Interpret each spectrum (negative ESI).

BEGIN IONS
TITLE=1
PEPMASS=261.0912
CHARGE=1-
175.0912 999 C7H15N2OS- (loss of C3H2O3)
127.0878 447 C6H11N2O- (loss of C4H6O3S)
148.0439 417 C5H10NO2S- (loss of C5H7NO2)
261.0914 224 C10H17N2O4S- (precursor)
169.0984 155 C8H13N2O2- (loss of C2H4O2S)
171.0777 139 C7H11N2O3- (loss of C3H6OS)
213.0883 130 C9H13N2O4- (loss of CH4S)
112.0404 72 C5H6NO2- (loss of C5H11NO2S)
217.1017 65 C9H17N2O2S- (loss of CO2)
219.0809 49 C8H15N2O3S- (loss of C2H2O)
END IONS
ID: Ion C10H17N2O4S-, likely [M-H]- of C10H18N2O4S; structure open. Likely class: Carboxylic acids and derivatives. Confidence 0.99. RT = 706 s.
Ranked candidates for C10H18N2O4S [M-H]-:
- 2-(2-acetamidopropanoylamino)-4-methylsulfanylbutanoic acid, CSCCC(NC(=O)C(C)NC(C)=O)C(=O)O (in silico): 22%
- other: 78%

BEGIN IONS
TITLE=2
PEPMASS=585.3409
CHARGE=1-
241.0120 999 C6H10O8P-
405.2780 989 C21H42O5P- (loss of C6H12O6)
78.9588 517 O3P-
585.3417 494 C27H54O11P- (precursor)
269.2485 217 C17H33O2-
152.9960 133 C3H6O5P-
423.2882 82 C21H44O6P- (loss of C6H10O5)
96.9696 78 H2O4P-
315.0487 48 C9H16O10P-
259.0224 38
END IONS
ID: Composition C27H54O11P-; not identified further. Likely class: Glycerophospholipids. Confidence 1.00. RT = 707 s

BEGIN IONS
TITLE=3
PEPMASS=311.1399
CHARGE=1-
175.0878 999 C10H11N2O- (loss of C8H8O2)
91.0552 996 C7H7-
71.0247 822 C2H3N2O-
164.0718 700 C9H10NO2- (loss of C9H9NO)
147.0453 574 C9H7O2- (loss of C9H12N2O)
311.1402 478 C18H19N2O3- (precursor)
163.0878 309 C9H11N2O- (loss of C9H8O2)
146.0612 221 C9H8NO- (loss of C9H11NO2)
250.1237 188 C17H16NO- (loss of CH3NO2)
118.0663 56 C8H8N- (loss of C10H11NO3)
END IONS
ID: Composition C18H19N2O3-; not identified further. Likely class: Carboxylic acids and derivatives. Confidence 1.00. RT = 708 s

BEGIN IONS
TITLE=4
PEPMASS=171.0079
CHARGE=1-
135.0314 999 C5H3N4O- (loss of HCl)
127.0766 119
134.8656 75
136.8629 75
92.0254 36
153.0921 34
96.9603 20
END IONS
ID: Composition C5H4ClN4O-; not identified further. Confidence 0.99. RT = 718 s.
Ranked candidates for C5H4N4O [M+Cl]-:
- Hypoxanthine, Oc1ncnc2nc[nH]c12: 18%
- Allopurinol, Oc1ncnc2n[nH]cc12: 9%
- 2-Hydroxypurine, O=c1ncc2[nH]cnc2[nH]1: 3%
- other: 70%

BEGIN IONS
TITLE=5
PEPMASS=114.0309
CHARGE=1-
114.0309 999 C3H4N3O2- (precursor)
71.0247 216 C2H3N2O- (loss of HNCO)
59.0245 53
72.0087 8
END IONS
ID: Ion C3H4N3O2-, likely [M-H]- of C3H5N3O2; structure open. Confidence 1.00. RT = 764 s.
Ranked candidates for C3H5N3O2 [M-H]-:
- 1,3,5-triazinane-2,4-dione, O=C1NCNC(=O)N1: 11%
- 1,2,4-triazinane-3,5-dione, O=C1CNNC(=O)N1: 8%
- NC1=NC(=O)NC1O (in silico): 6%
- other: 75%

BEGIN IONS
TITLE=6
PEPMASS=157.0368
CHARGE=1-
97.0043 999 C3HN2O2- (loss of CH4N2O)
114.0309 864 C3H4N3O2- (loss of HNCO)
157.0368 192 C4H5N4O3- (precursor)
71.0247 123 C2H3N2O- (loss of C2H2N2O2)
140.0103 61 C4H2N3O3- (loss of NH3)
59.0245 29
END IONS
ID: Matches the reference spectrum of Allantoin. Formula C4H6N4O3, ion [M-H]-, structure N=C(O)NC1N=C(O)N=C1O. Alternative with the same formula: allantonin (NC(=O)Nc1[nH]c(=O)[nH]c1O). Class: Azoles. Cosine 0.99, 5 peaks. RT = 770 s

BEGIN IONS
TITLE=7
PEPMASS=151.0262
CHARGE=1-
151.0262 999 C5H3N4O2- (precursor)
108.0204 198 C4H2N3O- (loss of HNCO)
92.9279 52
118.8995 7
END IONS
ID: Ion C5H3N4O2-, likely [M-H]- of C5H4N4O2; structure open. Confidence 0.98. RT = 773 s.
Ranked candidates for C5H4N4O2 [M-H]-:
- Oxypurinol, O=c1nc2[nH][nH]cc-2c(=O)[nH]1: 14%
- other: 86%

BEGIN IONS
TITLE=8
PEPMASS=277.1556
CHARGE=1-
129.1035 999 C6H13N2O- (loss of C9H8O2)
277.1558 371 C15H21N2O3- (precursor)
147.0453 247 C9H7O2- (loss of C6H14N2O)
164.0719 241 C9H10NO2- (loss of C6H11NO)
91.0552 171 C7H7- (loss of C8H14N2O3)
233.1660 97 C14H21N2O- (loss of CO2)
END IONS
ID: Composition C15H21N2O3-; not identified further. Likely class: Carboxylic acids and derivatives. Confidence 1.00. RT = 782 s

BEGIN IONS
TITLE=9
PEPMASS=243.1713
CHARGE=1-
243.1714 999 C12H23N2O3- (precursor)
199.1817 674 C11H23N2O- (loss of CO2)
130.0874 648 C6H12NO2- (loss of C6H11NO)
129.1035 58 C6H13N2O- (loss of C6H10O2)
82.0660 57 C5H8N- (loss of C7H15NO3)
114.0926 19
182.1552 16
END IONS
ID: Composition C12H23N2O3-; not identified further. Likely class: Carboxylic acids and derivatives. Confidence 1.00. RT = 806 s

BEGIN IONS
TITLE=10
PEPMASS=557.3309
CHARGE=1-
243.1463 999 C10H19N4O3-
527.3196 809 C24H43N6O7- (loss of CH2O)
130.0874 525 C6H12NO2-
225.1358 320 C10H17N4O2-
312.1930 156 C15H26N3O4-
357.2146 150 C16H29N4O5-
181.0984 148 C9H13N2O2-
186.1250 138 C8H16N3O2-
243.1713 138 C12H23N2O3-
256.2031 111 C13H26N3O2-
END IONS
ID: Ion C25H45N6O8-, likely [M-H]- of C25H46N6O8; structure open. Confidence 0.99. RT = 807 s

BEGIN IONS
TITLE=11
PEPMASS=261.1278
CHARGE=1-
130.0874 999 C6H12NO2- (loss of C5H9NOS)
261.1278 933 C11H21N2O3S- (precursor)
169.1347 55 C9H17N2O- (loss of C2H4O2S)
213.1242 31
147.0597 29
114.0923 22
END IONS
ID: Ion C11H21N2O3S-, likely [M-H]- of C11H22N2O3S; structure open. Likely class: Carboxylic acids and derivatives. Confidence 1.00. RT = 819 s.
Ranked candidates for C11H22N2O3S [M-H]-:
- methionylisoleucine, CCC(C)C(NC(=O)C(N)CCSC)C(=O)O: 8%
- Met-Leu, CSCCC(N)C(=O)NC(CC(C)C)C(=O)O: 6%
- other: 86%

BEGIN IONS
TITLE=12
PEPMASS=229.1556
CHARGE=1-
229.1558 999 C11H21N2O3- (precursor)
185.1661 648 C10H21N2O- (loss of CO2)
130.0874 394 C6H12NO2- (loss of C5H9NO)
115.0877 55 C5H11N2O- (loss of C6H10O2)
116.0718 49 C5H10NO2- (loss of C6H11NO)
211.1453 15
114.0926 15
68.0502 13
END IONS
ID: Ion C11H21N2O3-, likely [M-H]- of C11H22N2O3; structure open. Likely class: Carboxylic acids and derivatives. Confidence 0.99. RT = 857 s.
Ranked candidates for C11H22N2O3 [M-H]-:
- Valylleucine, CC(C)CC(NC(=O)C(N)C(C)C)C(=O)O: 24%
- ValylIsoleucine, CCC(C)C(NC(=O)C(N)C(C)C)C(=O)O: 15%
- Leucylvaline, CC(C)CC(N)C(=O)NC(C(=O)O)C(C)C: 3%
- other: 58%

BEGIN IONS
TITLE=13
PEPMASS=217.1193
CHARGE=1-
187.1090 999 C8H15N2O3- (loss of CH2O)
143.1191 416 C7H15N2O- (loss of C2H2O3)
155.1192 313 C8H15N2O- (loss of CH2O3)
173.0933 225 C7H13N2O3- (loss of C2H4O)
74.0244 195 C2H4NO2- (loss of C7H13NO2)
217.1195 185 C9H17N2O4- (precursor)
116.0718 128 C5H10NO2- (loss of C4H7NO2)
169.0984 120 C8H13N2O2- (loss of CH4O2)
129.1035 85 C6H13N2O- (loss of C3H4O3)
130.0874 42 C6H12NO2- (loss of C3H5NO2)
END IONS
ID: Ion C9H17N2O4-, likely [M-H]- of C9H18N2O4; structure open. Likely class: Carboxylic acids and derivatives. Confidence 1.00. RT = 963 s.
Ranked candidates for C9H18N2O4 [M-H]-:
- Leu-Ser, CC(C)CC(N)C(=O)NC(CO)C(=O)O: 16%
- isoleucylserine, CCC(C)C(N)C(=O)NC(CO)C(=O)O: 11%
- other: 73%

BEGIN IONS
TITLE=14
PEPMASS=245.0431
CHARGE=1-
152.9960 999 C3H6O5P- (loss of C3H8O3)
245.0432 574 C6H14O8P- (precursor)
171.0066 519 C3H8O6P- (loss of C3H6O2)
78.9587 318 O3P- (loss of C6H14O5)
96.9696 25
END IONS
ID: Composition C6H14O8P-; not identified further. Confidence 1.00. RT = 966 s

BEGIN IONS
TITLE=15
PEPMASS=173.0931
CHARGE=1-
173.0933 999 C7H13N2O3- (precursor)
129.1035 891 C6H13N2O- (loss of CO2)
74.0244 408 C2H4NO2- (loss of C5H9NO)
58.0293 150 C2H4NO- (loss of C5H9NO2)
68.0501 19
END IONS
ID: Composition C7H13N2O3-; not identified further. Likely class: Carboxylic acids and derivatives. Confidence 1.00. RT = 985 s

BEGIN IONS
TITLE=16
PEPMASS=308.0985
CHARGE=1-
87.0086 999 C3H3O3-
98.0611 151 C5H8NO-
170.0460 128 C7H8NO4- (loss of C4H10O5)
59.0133 35 C2H3O2-
END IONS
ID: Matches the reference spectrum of N-acetylneuraminate. Formula C11H19NO9, ion [M-H]-, structure CC(O)=NC1C(O)CC(O)(C(=O)O)OC1C(O)C(O)CO. Ambiguous: Aceneuramic acid (CC(=O)NC(C(O)CC(=O)C(=O)O)C(O)C(O)C(O)CO) fits too. Class: Organooxygen compounds. RT = 1012 s

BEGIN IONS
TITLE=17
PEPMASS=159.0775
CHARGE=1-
159.0776 999 C6H11N2O3- (precursor)
88.0403 706 C3H6NO2- (loss of C3H5NO)
115.0877 467 C5H11N2O- (loss of CO2)
87.0562 99 C3H7N2O- (loss of C3H4O2)
98.0611 78 C5H8NO- (loss of CH3NO2)
72.0451 59 C3H6NO- (loss of C3H5NO2)
70.0295 20 C3H4NO- (loss of C3H7NO2)
114.9203 17
END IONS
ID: alanyl-L-alanine, C6H12N2O3, [M-H]-, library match (level 2). SMILES CC(N)C(=O)NC(C)C(=O)O. Belongs to Carboxylic acids and derivatives. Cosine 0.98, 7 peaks. RT = 1044 s

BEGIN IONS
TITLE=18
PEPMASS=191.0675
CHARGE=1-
131.0463 999 C4H7N2O3- (loss of C2H4O2)
161.0569 484 C5H9N2O4- (loss of CH2O)
191.0675 213 C6H11N2O5- (precursor)
99.0564 184 C4H7N2O- (loss of C2H4O4)
74.0244 138 C2H4NO2- (loss of C4H7NO3)
104.0354 128 C3H6NO3- (loss of C3H5NO2)
87.0562 100 C3H7N2O- (loss of C3H4O4)
117.0670 74 C4H9N2O2- (loss of C2H2O3)
143.0464 71 C5H7N2O3- (loss of CH4O2)
129.0671 56 C5H9N2O2- (loss of CH2O3)
END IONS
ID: Composition C6H11N2O5-; not identified further. Likely class: Carboxylic acids and derivatives. Confidence 1.00. RT = 1059 s

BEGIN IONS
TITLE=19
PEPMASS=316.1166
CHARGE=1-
242.0800 999 C7H17NO6P- (loss of C3H6O2)
59.0133 750 C2H3O2-
168.0433 443 C4H11NO4P- (loss of C6H12O4)
78.9587 214 O3P- metaphosphate
152.9960 146 C3H6O5P- glycerophosphate minus water
171.0066 42 C3H8O6P- (loss of C7H15NO2)
230.2393 24
END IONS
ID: Glycero-3-phosphocholine, C[N+](C)(C)CCOP(=O)([O-])OCC(O)CO; C8H20NO6P, [M+CH3COO]-. No standard was run. Likely class: Glycerophospholipids. Confidence 0.99. RT = 1067 s.
Ranked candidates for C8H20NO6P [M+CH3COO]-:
- Glycero-3-phosphocholine, C[N+](C)(C)CCOP(=O)([O-])OCC(O)CO: 99%
- other: 1%

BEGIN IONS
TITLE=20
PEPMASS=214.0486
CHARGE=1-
140.0119 999 C2H7NO4P- (loss of C3H6O2)
78.9588 516 O3P- (loss of C5H13NO3)
214.0488 500 C5H13NO6P- (precursor)
152.9960 253 C3H6O5P- (loss of C2H7NO)
171.0067 26
END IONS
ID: Composition C5H13NO6P-; not identified further. Likely class: Glycerophospholipids. Confidence 1.00. RT = 1082 s

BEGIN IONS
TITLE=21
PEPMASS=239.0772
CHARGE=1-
179.0563 999 C6H11O6- (loss of C2H4O2)
59.0133 983 C2H3O2- (loss of C6H12O6)
161.0457 237 C6H9O5- (loss of C2H6O3)
87.0086 143 C3H3O3- (loss of C5H12O5)
152.0330 52
117.0194 43 C4H5O4- (loss of C4H10O4)
125.0246 34
142.0487 28
141.0194 26
96.9602 25
END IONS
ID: Composition C8H15O8-; not identified further. Likely class: Organooxygen compounds. Confidence 1.00. RT = 1103 s

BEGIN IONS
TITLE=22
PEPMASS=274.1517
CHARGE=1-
230.1259 999 C8H16N5O3- (loss of C2H4O)
213.0994 783 C8H13N4O3- (loss of C2H7NO)
74.0244 747 C2H4NO2-
144.1143 642 C6H14N3O- (loss of C4H6N2O3)
188.1042 405 C7H14N3O3- (loss of C3H6N2O)
58.0405 64
169.1096 59 C7H13N4O- (loss of C3H7NO3)
274.1520 56 C10H20N5O4- (precursor)
170.0936 52 C7H12N3O2- (loss of C3H8N2O2)
170.1300 40 C8H16N3O- (loss of C2H4N2O3)
END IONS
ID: Ion C10H20N5O4-, likely [M-H]- of C10H21N5O4; structure open. Likely class: Carboxylic acids and derivatives. Confidence 0.98. RT = 1186 s.
Ranked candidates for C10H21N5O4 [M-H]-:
- Arginylthreonine, CC(O)C(NC(=O)C(N)CCCNC(=N)N)C(=O)O: 28%
- other: 72%

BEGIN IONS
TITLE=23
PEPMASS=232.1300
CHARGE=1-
202.1199 999 C8H16N3O3- (loss of CH2O)
145.0983 799 C6H13N2O2- (loss of C3H5NO2)
158.1300 436 C7H16N3O- (loss of C2H2O3)
59.0133 196 C2H3O2- (loss of C7H15N3O2)
232.1303 189 C9H18N3O4- (precursor)
73.0404 64 C2H5N2O- (loss of C7H13NO3)
214.1197 27
170.1301 24
END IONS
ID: Composition C9H18N3O4-; not identified further. Likely class: Carboxylic acids and derivatives. Confidence 0.99. RT = 1189 s

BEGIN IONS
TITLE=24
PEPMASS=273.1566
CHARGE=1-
145.0983 999 C6H13N2O2- (loss of C5H8N2O2)
273.1568 592 C11H21N4O4- (precursor)
158.1300 454 C7H16N3O- (loss of C4H5NO3)
212.1406 233 C10H18N3O2- (loss of CH3NO2)
211.1566 210 C10H19N4O- (loss of CH2O3)
70.0294 96 C3H4NO-
58.0293 69 C2H4NO-
170.1300 67 C8H16N3O- (loss of C3H5NO3)
256.1303 63 C11H18N3O4- (loss of NH3)
229.1670 52 C10H21N4O2- (loss of CO2)
END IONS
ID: Composition C11H21N4O4-; not identified further. Likely class: Carboxylic acids and derivatives. Confidence 1.00. RT = 1203 s

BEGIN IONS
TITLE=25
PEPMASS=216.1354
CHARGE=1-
88.0402 999 C3H6NO2- (loss of C6H12N2O)
216.1354 992 C9H18N3O3- (precursor)
172.1457 370 C8H18N3O- (loss of CO2)
144.1143 61 C6H14N3O- (loss of C3H4O2)
97.0771 55 C5H9N2- (loss of C4H9NO3)
155.1191 40 C8H15N2O- (loss of CH3NO2)
72.0451 33
99.0928 27
END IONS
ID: Composition C9H18N3O3-; not identified further. Likely class: Carboxylic acids and derivatives. Confidence 1.00. RT = 1224 s

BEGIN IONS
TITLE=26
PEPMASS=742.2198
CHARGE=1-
383.1198 999 C14H23O12-
221.0668 360 C8H13O7-
179.0563 359 C6H11O6-
545.1719 229 C20H33O17- (loss of C12H7NO2)
119.0350 175 C4H7O4-
101.0244 160 C4H5O3-
89.0243 147 C3H5O3-
113.0245 120 C5H5O3-
59.0133 89 C2H3O2-
161.0457 69 C6H9O5-
END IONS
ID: Formula C32H41NO19 ([M-H]-), rings plus double bonds: 13. No structure assigned. RT = 1229 s

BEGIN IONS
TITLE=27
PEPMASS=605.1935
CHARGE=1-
383.1199 999 C14H23O12-
221.0668 932 C8H13O7-
119.0350 404 C4H7O4-
101.0244 389 C4H5O3-
89.0243 382 C3H5O3-
179.0563 371 C6H11O6-
113.0245 336 C5H5O3-
59.0133 280 C2H3O2-
161.0457 224 C6H9O5-
71.0135 220 C3H3O2-
END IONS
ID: Composition C22H37O19-; not identified further. Likely class: Organooxygen compounds. Confidence 0.99. RT = 1230 s

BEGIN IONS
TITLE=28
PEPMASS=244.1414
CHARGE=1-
202.1199 999 C8H16N3O3- (loss of CH2N2)
158.1300 536 C7H16N3O- (loss of C2H2N2O2)
244.1415 323 C9H18N5O3- (precursor)
87.0562 107 C3H7N2O- (loss of C6H11N3O2)
173.1045 79 C6H13N4O2- (loss of C3H5NO)
131.0827 77 C5H11N2O2- (loss of C4H7N3O)
227.1151 74 C9H15N4O3- (loss of NH3)
183.1252 43 C8H15N4O- (loss of CH3NO2)
58.0405 38
184.1091 36
END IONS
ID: Ion C9H18N5O3-, likely [M-H]- of C9H19N5O3; structure open. Likely class: Carboxylic acids and derivatives. Confidence 0.96. RT = 1236 s.
Ranked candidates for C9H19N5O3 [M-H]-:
- Arginylalanine, CC(NC(=O)C(N)CCCNC(=N)N)C(=O)O: 24%
- alanylarginine, CC(N)C(=O)NC(CCCN=C(N)N)C(=O)O: 10%
- other: 66%

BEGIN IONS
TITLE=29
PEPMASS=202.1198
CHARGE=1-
202.1199 999 C8H16N3O3- (precursor)
158.1300 995 C7H16N3O- (loss of CO2)
74.0244 487 C2H4NO2- (loss of C6H12N2O)
58.0293 125 C2H4NO- (loss of C6H12N2O2)
141.1035 98 C7H13N2O- (loss of CH3NO2)
159.8938 76
97.0771 71 C5H9N2- (loss of C3H7NO3)
99.0928 46 C5H11N2- (loss of C3H5NO3)
160.8929 40
87.0562 34
END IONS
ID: Composition C8H16N3O3-; not identified further. Likely class: Carboxylic acids and derivatives. Confidence 1.00. RT = 1243 s

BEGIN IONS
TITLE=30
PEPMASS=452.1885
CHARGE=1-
323.1462 999 C12H23N2O8- (loss of C5H7NO3)
59.0133 494 C2H3O2-
434.1783 407 C17H28N3O10- (loss of H2O)
143.0827 381 C6H11N2O2-
89.0243 341 C3H5O3-
101.0244 327 C4H5O3-
71.0135 292 C3H3O2-
254.1147 274 C11H16N3O4- (loss of C6H14O7)
228.1355 201 C10H18N3O3-
452.1892 180 C17H30N3O11- (precursor)
END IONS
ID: Ion C17H30N3O11-, likely [M-H]- of C17H31N3O11; structure open. Confidence 1.00. RT = 1260 s

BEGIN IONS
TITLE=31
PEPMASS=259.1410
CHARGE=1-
241.1307 999 C10H17N4O3- (loss of H2O)
144.1143 969 C6H14N3O- (loss of C4H5NO3)
114.0197 712 C4H4NO3- (loss of C6H15N3O)
96.0091 342 C4H2NO2- (loss of C6H17N3O2)
70.0294 212 C3H4NO- (loss of C7H15N3O3)
259.1412 205 C10H19N4O4- (precursor)
58.0293 78 C2H4NO-
170.1301 76 C8H16N3O- (loss of C2H3NO3)
131.0464 65 C4H7N2O3- (loss of C6H12N2O)
78.9588 57
END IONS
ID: Composition C10H19N4O4-; not identified further. Likely class: Carboxylic acids and derivatives. Confidence 0.99. RT = 1264 s

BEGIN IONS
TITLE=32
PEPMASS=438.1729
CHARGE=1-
59.0133 999 C2H3O2-
101.0244 730 C4H5O3-
323.1461 702 C12H23N2O8- (loss of C4H5NO3)
89.0243 504 C3H5O3-
71.0135 488 C3H3O2-
113.0357 341 C4H5N2O2-
143.0828 334 C6H11N2O2-
420.1620 277 C16H26N3O10- (loss of H2O)
113.0244 262 C5H5O3-
98.0248 243 C4H4NO2-
END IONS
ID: Ion C16H28N3O11-, likely [M-H]- of C16H29N3O11; structure open. Confidence 0.99. RT = 1267 s

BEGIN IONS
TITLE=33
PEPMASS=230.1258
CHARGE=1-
188.1042 999 C7H14N3O3- (loss of CH2N2)
144.1143 618 C6H14N3O- (loss of C2H2N2O2)
131.0827 305 C5H11N2O2- (loss of C3H5N3O)
173.1045 303 C6H13N4O2- (loss of C2H3NO)
230.1260 291 C8H16N5O3- (precursor)
73.0404 190 C2H5N2O- (loss of C6H11N3O2)
78.9588 178
213.0995 90 C8H13N4O3- (loss of NH3)
58.0404 70
169.1095 60 C7H13N4O- (loss of CH3NO2)
END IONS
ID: Ion C8H16N5O3-, likely [M-H]- of C8H17N5O3; structure open. Likely class: Carboxylic acids and derivatives. Confidence 1.00. RT = 1289 s.
Ranked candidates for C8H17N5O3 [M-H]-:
- Gly-Arg, N=C(N)NCCCC(NC(=O)CN)C(=O)O: 45%
- other: 55%

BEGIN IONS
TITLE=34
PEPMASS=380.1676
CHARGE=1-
380.1680 999 C14H26N3O9- (precursor)
59.0133 246 C2H3O2-
74.0244 223 C2H4NO2-
200.1044 170 C8H14N3O3- (loss of C6H12O6)
101.0244 131 C4H5O3-
71.0134 118 C3H3O2-
218.1149 112 C8H16N3O4- (loss of C6H10O5)
362.1574 110 C14H24N3O8- (loss of H2O)
89.0243 97 C3H5O3-
113.0246 63 C5H5O3-
END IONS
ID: Ion C14H26N3O9-, likely [M-H]- of C14H27N3O9; structure open. Confidence 0.99. RT = 1307 s

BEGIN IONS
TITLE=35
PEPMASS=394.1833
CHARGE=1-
394.1835 999 C15H28N3O9- (precursor)
214.1200 760 C9H16N3O3- (loss of C6H12O6)
59.0133 707 C2H3O2-
89.0243 473 C3H5O3-
71.0134 363 C3H3O2-
101.0245 317 C4H5O3-
170.1301 109 C8H16N3O-
113.0245 103 C5H5O3-
87.0563 46 C3H7N2O-
119.0351 43 C4H7O4-
END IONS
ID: Ion C15H28N3O9-, likely [M-H]- of C15H29N3O9; structure open. Confidence 0.98. RT = 1322 s

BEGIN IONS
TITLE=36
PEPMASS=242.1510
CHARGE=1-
242.1512 999 C11H20N3O3- (precursor)
198.1613 448 C10H20N3O- (loss of CO2)
59.0133 246 C2H3O2- (loss of C9H17N3O)
145.0983 218 C6H13N2O2- (loss of C5H7NO)
78.9588 172
196.1457 45 C10H18N3O- (loss of CH2O2)
168.0434 27
224.1408 26 C11H18N3O2- (loss of H2O)
132.8950 24
137.0746 20
END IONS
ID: Composition C11H20N3O3-; not identified further. Confidence 0.96. RT = 1323 s

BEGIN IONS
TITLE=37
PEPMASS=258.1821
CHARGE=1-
258.1823 999 C12H24N3O3- (precursor)
186.1611 187 C9H20N3O- (loss of C3H4O2)
59.0133 184 C2H3O2- (loss of C10H21N3O)
58.0293 145 C2H4NO-
216.1719 130 C10H22N3O2- (loss of C2H2O)
214.1929 83 C11H24N3O- (loss of CO2)
198.1613 59 C10H20N3O- (loss of C2H4O2)
115.0877 46 C5H11N2O- (loss of C7H13NO2)
71.0134 36 C3H3O2- (loss of C9H21N3O)
242.9579 12
END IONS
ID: Composition C12H24N3O3-; not identified further. Likely class: Carboxylic acids and derivatives. Confidence 0.98. RT = 1325 s

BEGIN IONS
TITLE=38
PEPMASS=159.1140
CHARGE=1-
159.1140 999 C7H15N2O2- (precursor)
59.0133 301 C2H3O2- (loss of C5H12N2)
114.9204 61
97.0658 35 C6H9O- (loss of CH6N2O)
116.9286 30
143.8901 29
83.0500 18 C5H7O- (loss of C2H8N2O)
115.0765 14 C6H11O2- (loss of CH4N2)
85.0770 7
75.0972 7
END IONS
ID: Ion C7H15N2O2-, likely [M-H]- of C7H16N2O2; structure open. Confidence 0.94. RT = 1337 s

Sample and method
Source: Mus musculus
Acquired on: Thermo Exactive Plus Orbitrap
Preparation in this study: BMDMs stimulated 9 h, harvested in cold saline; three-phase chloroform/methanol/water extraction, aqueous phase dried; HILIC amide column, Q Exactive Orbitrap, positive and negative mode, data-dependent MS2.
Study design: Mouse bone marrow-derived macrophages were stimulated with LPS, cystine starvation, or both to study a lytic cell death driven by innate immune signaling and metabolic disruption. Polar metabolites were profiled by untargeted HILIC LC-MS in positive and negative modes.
Method: HILIC, negative mode
Treatment: cystine starvation
Genotype: wild type
Time: 9 h
Material: bone marrow-derived macrophages
Dataset: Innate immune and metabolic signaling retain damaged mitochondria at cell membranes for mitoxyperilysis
